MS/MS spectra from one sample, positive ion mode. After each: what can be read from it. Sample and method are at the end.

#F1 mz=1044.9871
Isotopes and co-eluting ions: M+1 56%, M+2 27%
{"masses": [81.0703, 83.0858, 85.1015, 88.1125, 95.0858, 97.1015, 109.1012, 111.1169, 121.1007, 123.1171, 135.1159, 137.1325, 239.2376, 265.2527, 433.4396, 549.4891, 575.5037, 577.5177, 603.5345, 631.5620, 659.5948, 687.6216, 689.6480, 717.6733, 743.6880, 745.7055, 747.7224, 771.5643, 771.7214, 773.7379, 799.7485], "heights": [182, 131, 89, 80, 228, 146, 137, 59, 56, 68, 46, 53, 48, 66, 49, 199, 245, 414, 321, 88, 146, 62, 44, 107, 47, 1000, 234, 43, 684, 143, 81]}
Composition C67H130NO6+; not identified further. Class: Glycerolipids. (p = 0.99). Retention time: 1089 s. Collision energy 25.
Peak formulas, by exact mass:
m/z 81.0703 C6H9+
m/z 83.0858 C6H11+
m/z 85.1015 C6H13+
m/z 95.0858 C7H11+
m/z 97.1015 C7H13+
m/z 109.1012 C8H13+
m/z 111.1169 C8H15+
m/z 121.1007 C9H13+
m/z 123.1171 C9H15+
m/z 137.1325 C10H17+
m/z 239.2376 C16H31O+
m/z 265.2527 C18H33O+
m/z 433.4396 C30H57O+
m/z 575.5037 C37H67O4+
m/z 577.5177 C37H69O4+
m/z 603.5345 C39H71O4+
m/z 689.6480 C45H85O4+
m/z 745.7055 C49H93O4+
m/z 747.7224 C49H95O4+
m/z 771.7214 C51H95O4+
m/z 773.7379 C51H97O4+

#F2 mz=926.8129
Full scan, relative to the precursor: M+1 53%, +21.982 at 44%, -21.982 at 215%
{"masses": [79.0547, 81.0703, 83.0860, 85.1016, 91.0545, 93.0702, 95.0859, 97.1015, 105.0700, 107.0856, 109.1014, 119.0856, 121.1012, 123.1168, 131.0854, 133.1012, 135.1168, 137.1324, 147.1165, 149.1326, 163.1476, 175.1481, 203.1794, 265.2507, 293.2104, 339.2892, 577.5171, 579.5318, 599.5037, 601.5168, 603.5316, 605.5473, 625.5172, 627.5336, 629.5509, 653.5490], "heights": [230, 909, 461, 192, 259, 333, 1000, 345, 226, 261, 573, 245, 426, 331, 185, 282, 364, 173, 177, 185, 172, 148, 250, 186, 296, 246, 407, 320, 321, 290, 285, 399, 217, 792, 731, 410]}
Composition C57H109NNaO6+; not identified further. Another ion of the same compound would help confirm this. (p = 0.98). Retention time: 1094 s. Collision energy 25.
Peak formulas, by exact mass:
m/z 79.0547 C6H7+
m/z 81.0703 C6H9+
m/z 83.0860 C6H11+
m/z 85.1016 C6H13+
m/z 91.0545 C7H7+
m/z 93.0702 C7H9+
m/z 95.0859 C7H11+
m/z 97.1015 C7H13+
m/z 105.0700 C8H9+
m/z 107.0856 C8H11+
m/z 109.1014 C8H13+
m/z 119.0856 C9H11+
m/z 121.1012 C9H13+
m/z 123.1168 C9H15+
m/z 131.0854 C10H11+
m/z 133.1012 C10H13+
m/z 135.1168 C10H15+
m/z 137.1324 C10H17+
m/z 147.1165 C11H15+
m/z 149.1326 C11H17+
m/z 163.1476 C12H19+
m/z 175.1481 C13H19+
m/z 203.1794 C15H23+
m/z 265.2507 C16H34NaO+
m/z 577.5171 C35H70NaO4+
m/z 579.5318 C35H72NaO4+
m/z 599.5037 C37H68NaO4+
m/z 601.5168 C37H70NaO4+
m/z 603.5316 C37H72NaO4+
m/z 605.5473 C37H74NaO4+
m/z 625.5172 C39H70NaO4+
m/z 627.5336 C39H72NaO4+
m/z 653.5490 C41H74NaO4+

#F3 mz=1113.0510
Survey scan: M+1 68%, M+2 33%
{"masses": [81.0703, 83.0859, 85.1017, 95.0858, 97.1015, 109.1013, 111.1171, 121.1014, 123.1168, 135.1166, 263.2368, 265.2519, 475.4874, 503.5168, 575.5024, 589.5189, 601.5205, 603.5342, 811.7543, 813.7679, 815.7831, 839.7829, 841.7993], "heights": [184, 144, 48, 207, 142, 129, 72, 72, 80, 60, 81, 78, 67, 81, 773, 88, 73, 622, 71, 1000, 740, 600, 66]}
Likely formula C72H134O6 ([M+NH4]+, ion C72H138NO6+). Class: Glycerolipids. (p = 0.95). Retention time: 1101 s. Collision energy 25.
Peak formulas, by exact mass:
m/z 81.0703 C6H9+
m/z 83.0859 C6H11+
m/z 85.1017 C6H13+
m/z 95.0858 C7H11+
m/z 97.1015 C7H13+
m/z 109.1013 C8H13+
m/z 111.1171 C8H15+
m/z 121.1014 C9H13+
m/z 123.1168 C9H15+
m/z 135.1166 C10H15+
m/z 263.2368 C18H31O+
m/z 265.2519 C18H33O+
m/z 475.4874 C33H63O+
m/z 811.7543 C54H99O4+
m/z 813.7679 C54H101O4+
m/z 815.7831 C54H103O4+
m/z 839.7829 C56H103O4+
m/z 841.7993 C56H105O4+

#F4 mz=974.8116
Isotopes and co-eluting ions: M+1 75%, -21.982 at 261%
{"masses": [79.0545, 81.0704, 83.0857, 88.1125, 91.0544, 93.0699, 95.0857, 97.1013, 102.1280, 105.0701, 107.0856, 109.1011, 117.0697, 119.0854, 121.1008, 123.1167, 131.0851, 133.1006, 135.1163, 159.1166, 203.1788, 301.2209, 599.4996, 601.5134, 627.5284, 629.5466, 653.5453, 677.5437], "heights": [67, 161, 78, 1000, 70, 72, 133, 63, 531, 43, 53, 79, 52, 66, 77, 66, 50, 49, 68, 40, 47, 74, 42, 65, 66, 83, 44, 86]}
Composition C61H109NNaO6+; not identified further. Another ion of the same compound would help confirm this. (p = 0.92). Retention time: 1102 s. Collision energy 25.
Peak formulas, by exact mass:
m/z 79.0545 C6H7+
m/z 81.0704 C6H9+
m/z 83.0857 C6H11+
m/z 88.1125 C5H14N+
m/z 91.0544 C7H7+
m/z 93.0699 C7H9+
m/z 95.0857 C7H11+
m/z 97.1013 C7H13+
m/z 102.1280 C6H16N+
m/z 105.0701 C8H9+
m/z 107.0856 C8H11+
m/z 109.1011 C8H13+
m/z 117.0697 C9H9+
m/z 119.0854 C9H11+
m/z 121.1008 C9H13+
m/z 123.1167 C9H15+
m/z 131.0851 C10H11+
m/z 133.1006 C10H13+
m/z 135.1163 C10H15+
m/z 159.1166 C12H15+
m/z 599.4996 C37H68NaO4+
m/z 629.5466 C39H74NaO4+

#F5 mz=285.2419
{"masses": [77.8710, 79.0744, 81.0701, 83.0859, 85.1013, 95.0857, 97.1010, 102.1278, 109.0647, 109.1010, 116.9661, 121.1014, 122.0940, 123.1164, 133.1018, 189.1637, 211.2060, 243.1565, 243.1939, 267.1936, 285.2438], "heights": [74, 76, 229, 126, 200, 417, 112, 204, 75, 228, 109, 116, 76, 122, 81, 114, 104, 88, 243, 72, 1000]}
Composition C17H33O3+; not identified further. (p = 1.00). Retention time: 1127 s. Collision energy 25.
Peak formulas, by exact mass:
m/z 81.0701 C6H9+
m/z 83.0859 C6H11+
m/z 85.1013 C6H13+
m/z 95.0857 C7H11+
m/z 97.1010 C7H13+
m/z 109.0647 C7H9O+
m/z 109.1010 C8H13+
m/z 121.1014 C9H13+
m/z 123.1164 C9H15+
m/z 133.1018 C10H13+
m/z 189.1637 C14H21+ (loss of C3H12O3)
m/z 211.2060 C14H27O+ (loss of C3H6O2)
m/z 285.2438 C17H33O3+ (precursor)

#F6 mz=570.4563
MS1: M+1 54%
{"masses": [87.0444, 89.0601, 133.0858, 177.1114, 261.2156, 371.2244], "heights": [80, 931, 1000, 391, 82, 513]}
Likely formula C29H60O9 ([M+NH4]+, ion C29H64NO9+). Class: Organooxygen compounds. (p = 0.95). Retention time: 1175 s. Collision energy 25.
Peak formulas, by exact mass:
m/z 87.0444 C4H7O2+
m/z 89.0601 C4H9O2+
m/z 133.0858 C6H13O3+
Possible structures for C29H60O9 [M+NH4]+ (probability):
0.26 CCCCCCCCCCCC(C)OCCOCCOCCOCCOCCOCCOCCOCCO
0.14 CCCCCCCCCCCCCOCCOCCOCCOCCOCCOCCOCCOCCO
0.04 CCCCCCCCCCC(CC)OCCOCCOCCOCCOCCOCCOCCOCCO (in silico)
0.03 CCCCCCC(CCCCCC)OCCOCCOCCOCCOCCOCCOCCOCCO (in silico)
0.53 not listed

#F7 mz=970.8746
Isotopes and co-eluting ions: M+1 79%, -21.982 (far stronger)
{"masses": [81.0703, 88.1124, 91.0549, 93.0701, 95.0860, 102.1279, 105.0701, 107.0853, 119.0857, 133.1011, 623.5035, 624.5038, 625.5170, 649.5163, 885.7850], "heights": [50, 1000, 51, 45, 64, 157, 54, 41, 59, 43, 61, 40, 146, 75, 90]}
Composition C60H117NNaO6+; not identified further. Another ion of the same compound would help confirm this. (p = 0.92). Retention time: 1198 s. Collision energy 25.
Peak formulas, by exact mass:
m/z 81.0703 C6H9+
m/z 88.1124 C5H14N+
m/z 91.0549 C7H7+
m/z 93.0701 C7H9+
m/z 95.0860 C7H11+
m/z 102.1279 C6H16N+
m/z 105.0701 C8H9+
m/z 107.0853 C8H11+
m/z 119.0857 C9H11+
m/z 133.1011 C10H13+

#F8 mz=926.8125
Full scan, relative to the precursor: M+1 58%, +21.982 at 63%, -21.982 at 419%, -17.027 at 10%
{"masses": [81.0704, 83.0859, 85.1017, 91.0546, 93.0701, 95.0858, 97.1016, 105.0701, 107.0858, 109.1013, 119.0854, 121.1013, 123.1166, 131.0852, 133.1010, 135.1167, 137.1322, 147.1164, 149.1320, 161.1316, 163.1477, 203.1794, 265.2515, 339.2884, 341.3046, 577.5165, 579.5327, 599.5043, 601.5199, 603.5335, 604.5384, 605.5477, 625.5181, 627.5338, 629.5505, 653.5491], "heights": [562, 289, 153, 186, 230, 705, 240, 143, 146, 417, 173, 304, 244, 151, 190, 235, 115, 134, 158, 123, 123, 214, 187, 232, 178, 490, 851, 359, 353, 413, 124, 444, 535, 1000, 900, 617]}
Composition C57H109NNaO6+; not identified further. Another ion of the same compound would help confirm this. (p = 0.98). Retention time: 1198 s. Collision energy 25.
Peak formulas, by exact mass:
m/z 81.0704 C6H9+
m/z 83.0859 C6H11+
m/z 85.1017 C6H13+
m/z 91.0546 C7H7+
m/z 93.0701 C7H9+
m/z 95.0858 C7H11+
m/z 97.1016 C7H13+
m/z 105.0701 C8H9+
m/z 107.0858 C8H11+
m/z 109.1013 C8H13+
m/z 119.0854 C9H11+
m/z 121.1013 C9H13+
m/z 123.1166 C9H15+
m/z 131.0852 C10H11+
m/z 133.1010 C10H13+
m/z 135.1167 C10H15+
m/z 137.1322 C10H17+
m/z 147.1164 C11H15+
m/z 149.1320 C11H17+
m/z 163.1477 C12H19+
m/z 203.1794 C15H23+
m/z 265.2515 C16H34NaO+
m/z 339.2884 C19H40NaO3+
m/z 341.3046 C21H41O3+
m/z 577.5165 C35H70NaO4+
m/z 579.5327 C35H72NaO4+
m/z 599.5043 C37H68NaO4+
m/z 605.5477 C37H74NaO4+
m/z 625.5181 C39H70NaO4+
m/z 627.5338 C39H72NaO4+
m/z 653.5491 C41H74NaO4+

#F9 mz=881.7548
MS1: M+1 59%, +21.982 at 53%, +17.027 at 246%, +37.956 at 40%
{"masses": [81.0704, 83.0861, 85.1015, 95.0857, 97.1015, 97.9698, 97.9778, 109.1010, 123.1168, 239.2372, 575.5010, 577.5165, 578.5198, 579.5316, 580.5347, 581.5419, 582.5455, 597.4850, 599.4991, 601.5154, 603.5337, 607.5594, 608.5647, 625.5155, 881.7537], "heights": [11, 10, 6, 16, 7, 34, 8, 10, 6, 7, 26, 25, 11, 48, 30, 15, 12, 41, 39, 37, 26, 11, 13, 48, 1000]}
Likely formula C55H102O6 ([M+Na]+, ion C55H102NaO6+). (p = 0.95). Retention time: 1233 s. Collision energy 25.
Peak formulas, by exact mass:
m/z 81.0704 C6H9+
m/z 83.0861 C6H11+
m/z 85.1015 C6H13+
m/z 95.0857 C7H11+
m/z 97.1015 C7H13+
m/z 109.1010 C8H13+
m/z 123.1168 C9H15+
m/z 239.2372 C16H31O+
m/z 575.5010 C35H68NaO4+
m/z 577.5165 C35H70NaO4+
m/z 579.5316 C35H72NaO4+
m/z 597.4850 C37H66NaO4+
m/z 601.5154 C37H70NaO4+
m/z 625.5155 C39H70NaO4+
m/z 881.7537 C55H102NaO6+ (precursor)

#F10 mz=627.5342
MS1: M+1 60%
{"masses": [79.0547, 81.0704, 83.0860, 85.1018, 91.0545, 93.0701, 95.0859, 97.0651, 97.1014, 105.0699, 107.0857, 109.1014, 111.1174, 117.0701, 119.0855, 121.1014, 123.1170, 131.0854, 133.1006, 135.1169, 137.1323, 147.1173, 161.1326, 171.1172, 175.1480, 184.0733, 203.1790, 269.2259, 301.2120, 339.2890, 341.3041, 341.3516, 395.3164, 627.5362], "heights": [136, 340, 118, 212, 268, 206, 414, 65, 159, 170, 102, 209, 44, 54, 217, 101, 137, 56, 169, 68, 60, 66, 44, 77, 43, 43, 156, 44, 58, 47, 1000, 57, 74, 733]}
Likely formula C41H72O5 ([M+H-H2O]+, ion C41H71O4+). Class: Glycerolipids. (p = 0.92). Retention time: 1256 s. Collision energy 25.
Peak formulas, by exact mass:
m/z 79.0547 C6H7+
m/z 81.0704 C6H9+
m/z 83.0860 C6H11+
m/z 85.1018 C6H13+
m/z 91.0545 C7H7+
m/z 93.0701 C7H9+
m/z 95.0859 C7H11+
m/z 97.0651 C6H9O+
m/z 97.1014 C7H13+
m/z 105.0699 C8H9+
m/z 107.0857 C8H11+
m/z 109.1014 C8H13+
m/z 111.1174 C8H15+
m/z 117.0701 C9H9+
m/z 119.0855 C9H11+
m/z 121.1014 C9H13+
m/z 123.1170 C9H15+
m/z 131.0854 C10H11+
m/z 133.1006 C10H13+
m/z 135.1169 C10H15+
m/z 137.1323 C10H17+
m/z 147.1173 C11H15+
m/z 161.1326 C12H17+
m/z 171.1172 C13H15+
m/z 175.1480 C13H19+
m/z 203.1790 C15H23+
m/z 269.2259 C20H29+
m/z 339.2890 C21H39O3+
m/z 341.3041 C21H41O3+
m/z 395.3164 C24H43O4+
m/z 627.5362 C41H71O4+ (precursor)

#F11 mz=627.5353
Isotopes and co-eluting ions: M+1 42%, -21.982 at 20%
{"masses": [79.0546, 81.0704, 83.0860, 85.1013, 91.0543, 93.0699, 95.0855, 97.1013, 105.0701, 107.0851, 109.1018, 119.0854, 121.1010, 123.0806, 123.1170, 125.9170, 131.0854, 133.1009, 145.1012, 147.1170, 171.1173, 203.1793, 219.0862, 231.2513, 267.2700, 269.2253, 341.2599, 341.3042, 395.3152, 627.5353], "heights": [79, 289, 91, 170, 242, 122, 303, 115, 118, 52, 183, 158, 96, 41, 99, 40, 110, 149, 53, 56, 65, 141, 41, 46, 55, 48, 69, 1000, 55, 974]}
Likely formula C41H72O5 ([M+H-H2O]+, ion C41H71O4+). Class: Glycerolipids. (p = 0.91). Retention time: 1276 s. Collision energy 25.
Peak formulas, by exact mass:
m/z 79.0546 C6H7+
m/z 81.0704 C6H9+
m/z 83.0860 C6H11+
m/z 85.1013 C6H13+
m/z 91.0543 C7H7+
m/z 93.0699 C7H9+
m/z 95.0855 C7H11+
m/z 97.1013 C7H13+
m/z 105.0701 C8H9+
m/z 107.0851 C8H11+
m/z 109.1018 C8H13+
m/z 119.0854 C9H11+
m/z 121.1010 C9H13+
m/z 123.0806 C8H11O+
m/z 123.1170 C9H15+
m/z 131.0854 C10H11+
m/z 133.1009 C10H13+
m/z 145.1012 C11H13+
m/z 147.1170 C11H15+
m/z 171.1173 C13H15+
m/z 203.1793 C15H23+
m/z 267.2700 C18H35O+
m/z 341.3042 C21H41O3+
m/z 395.3152 C24H43O4+
m/z 627.5353 C41H71O4+ (precursor)

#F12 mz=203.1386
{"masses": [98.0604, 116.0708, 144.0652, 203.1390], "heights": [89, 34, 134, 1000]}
Composition C9H19N2O3+; not identified further. (p = 0.97). Retention time: 1296 s. Collision energy 25.
Peak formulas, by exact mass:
m/z 98.0604 C5H8NO+
m/z 116.0708 C5H10NO2+ (loss of C4H9NO)
m/z 144.0652 C6H10NO3+ (loss of C3H9N)
m/z 203.1390 C9H19N2O3+ (precursor)
Possible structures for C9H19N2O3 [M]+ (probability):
0.13 C[N+](C)(C)CCCC(=O)NCC(=O)O (in silico)
0.03 C[N+](C)(C)CC(=O)NCCCC(=O)O (in silico)
0.84 not listed

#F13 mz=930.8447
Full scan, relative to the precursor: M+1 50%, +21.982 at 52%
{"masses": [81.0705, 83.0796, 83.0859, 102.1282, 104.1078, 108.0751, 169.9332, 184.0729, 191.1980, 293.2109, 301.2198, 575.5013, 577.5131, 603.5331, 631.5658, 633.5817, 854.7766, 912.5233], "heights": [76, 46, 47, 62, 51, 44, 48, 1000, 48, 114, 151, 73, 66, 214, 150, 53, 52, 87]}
Lipid: TG 56:3 (C59H108O6, [M+NH4]+). Retention time: 1306 s. Collision energy 25.
Peak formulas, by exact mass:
m/z 81.0705 C6H9+
m/z 83.0859 C6H11+
m/z 102.1282 C6H16N+
m/z 293.2109 C18H29O3+
m/z 603.5331 C39H71O4+
m/z 631.5658 C41H75O4+
m/z 633.5817 C41H77O4+

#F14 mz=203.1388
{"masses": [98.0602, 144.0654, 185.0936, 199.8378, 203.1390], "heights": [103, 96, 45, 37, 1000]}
Composition C9H19N2O3+; not identified further. (p = 0.98). Retention time: 1350 s. Collision energy 25.
Peak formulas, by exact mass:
m/z 98.0602 C5H8NO+
m/z 144.0654 C6H10NO3+ (loss of C3H9N)
m/z 203.1390 C9H19N2O3+ (precursor)
Possible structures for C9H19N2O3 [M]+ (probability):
0.14 C[N+](C)(C)CCCC(=O)NCC(=O)O (in silico)
0.86 not listed

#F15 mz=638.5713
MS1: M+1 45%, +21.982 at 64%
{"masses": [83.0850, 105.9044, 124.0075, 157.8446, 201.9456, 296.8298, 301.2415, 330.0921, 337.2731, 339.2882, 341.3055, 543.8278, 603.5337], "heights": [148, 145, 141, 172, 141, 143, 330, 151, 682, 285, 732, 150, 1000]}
Composition C39H76NO5+; not identified further. (p = 1.00). Retention time: 1353 s. Collision energy 25.
Peak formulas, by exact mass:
m/z 83.0850 C6H11+
m/z 301.2415 C20H31NO+•
m/z 337.2731 C21H37O3+
m/z 341.3055 C21H41O3+
m/z 603.5337 C39H71O4+ (loss of H2O + NH3)

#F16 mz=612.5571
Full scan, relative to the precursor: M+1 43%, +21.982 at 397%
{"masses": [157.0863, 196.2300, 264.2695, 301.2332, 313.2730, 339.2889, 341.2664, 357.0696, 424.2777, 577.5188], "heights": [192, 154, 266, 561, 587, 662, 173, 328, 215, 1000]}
Composition C37H74NO5+; not identified further. Class: Glycerolipids. (p = 1.00). Retention time: 1357 s. Collision energy 25.
Peak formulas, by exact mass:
m/z 157.0863 C8H13O3+
m/z 264.2695 C18H34N+
m/z 313.2730 C19H37O3+
m/z 339.2889 C21H39O3+
m/z 577.5188 C37H69O4+ (loss of H2O + NH3)

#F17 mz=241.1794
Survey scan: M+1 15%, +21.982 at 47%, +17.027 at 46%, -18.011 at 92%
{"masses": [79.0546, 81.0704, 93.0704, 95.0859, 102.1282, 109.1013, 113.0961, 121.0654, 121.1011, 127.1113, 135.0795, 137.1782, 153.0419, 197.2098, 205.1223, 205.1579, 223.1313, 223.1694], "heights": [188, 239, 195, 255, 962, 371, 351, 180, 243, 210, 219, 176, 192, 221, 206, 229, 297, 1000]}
Composition C14H25O3+; not identified further. (p = 0.99). Retention time: 1387 s. Collision energy 25.
Peak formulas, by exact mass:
m/z 79.0546 C6H7+
m/z 81.0704 C6H9+
m/z 93.0704 C7H9+
m/z 95.0859 C7H11+
m/z 109.1013 C8H13+
m/z 113.0961 C7H13O+
m/z 121.0654 C8H9O+
m/z 121.1011 C9H13+
m/z 127.1113 C8H15O+
m/z 223.1694 C14H23O2+ (loss of H2O)

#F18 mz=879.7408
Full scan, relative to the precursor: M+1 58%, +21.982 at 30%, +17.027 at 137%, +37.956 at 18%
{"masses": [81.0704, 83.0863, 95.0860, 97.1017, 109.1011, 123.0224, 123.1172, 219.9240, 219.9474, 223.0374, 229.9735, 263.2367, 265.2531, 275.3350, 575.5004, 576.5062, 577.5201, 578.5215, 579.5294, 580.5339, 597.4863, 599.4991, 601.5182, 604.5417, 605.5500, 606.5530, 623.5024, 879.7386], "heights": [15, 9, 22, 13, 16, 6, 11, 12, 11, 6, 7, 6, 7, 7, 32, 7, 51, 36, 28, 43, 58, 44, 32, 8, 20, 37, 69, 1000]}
Likely formula C55H100O6 ([M+Na]+, ion C55H100NaO6+). Class: Glycerolipids. (p = 0.97). Retention time: 1403 s. Collision energy 25.
Peak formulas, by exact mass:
m/z 81.0704 C6H9+
m/z 83.0863 C6H11+
m/z 95.0860 C7H11+
m/z 97.1017 C7H13+
m/z 109.1011 C8H13+
m/z 123.1172 C9H15+
m/z 263.2367 C18H31O+
m/z 265.2531 C18H33O+
m/z 575.5004 C35H68NaO4+
m/z 623.5024 C39H68NaO4+
m/z 879.7386 C55H100NaO6+ (precursor)

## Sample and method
Sample origin: Mus musculus
Acquired on: Thermo Q Exactive Plus Orbitrap
Treatment: 24 h fasting, no NAC
Material: liver
Method: positive mode, reversed phase C18
Genotype: wild type
This injection: chromatography: Reversed phase; ACQUITY UPLC CSH C18 (100 x 2.1mm,1.7um)
Study: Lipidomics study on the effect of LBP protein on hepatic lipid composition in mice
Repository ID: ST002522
